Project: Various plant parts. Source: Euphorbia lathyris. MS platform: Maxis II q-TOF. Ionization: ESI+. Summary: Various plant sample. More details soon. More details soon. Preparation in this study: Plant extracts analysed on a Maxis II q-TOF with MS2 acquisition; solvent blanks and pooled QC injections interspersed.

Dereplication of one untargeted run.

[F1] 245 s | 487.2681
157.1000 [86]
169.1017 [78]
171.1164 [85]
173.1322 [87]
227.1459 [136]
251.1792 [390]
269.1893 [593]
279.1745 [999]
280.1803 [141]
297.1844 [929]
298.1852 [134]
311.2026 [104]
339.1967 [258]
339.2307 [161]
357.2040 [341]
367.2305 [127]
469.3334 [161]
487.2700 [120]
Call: The ion is C28H39O7+.
Assigned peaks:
157.1000 = C12H13+
171.1164 = C13H15+
173.1322 = C13H17+
251.1792 = C19H23+
269.1893 = C19H25O+
279.1745 = C20H23O+
297.1844 = C20H25O2+
311.2026 = C14H31O7+
339.2307 = C23H31O2+
357.2040 = C22H29O4+
487.2700 = precursor

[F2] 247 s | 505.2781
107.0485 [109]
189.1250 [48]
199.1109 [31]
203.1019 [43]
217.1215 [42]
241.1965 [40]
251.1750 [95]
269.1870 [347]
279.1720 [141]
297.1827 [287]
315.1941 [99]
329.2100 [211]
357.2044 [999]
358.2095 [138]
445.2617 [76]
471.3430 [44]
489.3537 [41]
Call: The ion is C28H41O8+. This ion alone may not settle the call.
Assigned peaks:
107.0485 = C7H7O+
189.1250 = C13H17O+
217.1215 = C14H17O2+
269.1870 = C19H25O+
279.1720 = C20H23O+
297.1827 = C20H25O2+
315.1941 = C20H27O3+
329.2100 = C21H29O3+
357.2044 = C22H29O4+

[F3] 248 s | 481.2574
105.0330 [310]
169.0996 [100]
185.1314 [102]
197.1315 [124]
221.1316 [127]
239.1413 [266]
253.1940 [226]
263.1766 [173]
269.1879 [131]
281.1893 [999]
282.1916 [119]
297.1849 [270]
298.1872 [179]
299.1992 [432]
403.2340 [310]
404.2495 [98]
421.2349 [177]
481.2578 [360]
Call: The ion is C29H37O6+.
Assigned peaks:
105.0330 = C7H5O+
169.0996 = C13H13+
185.1314 = C14H17+
197.1315 = C15H17+
221.1316 = C17H17+
239.1413 = C17H19O+
253.1940 = C19H25+
263.1766 = C20H23+
269.1879 = C19H25O+
281.1893 = C20H25O+
297.1849 = C20H25O2+
299.1992 = C20H27O2+
421.2349 = C27H33O4+ loss of C2H4O2
481.2578 = precursor
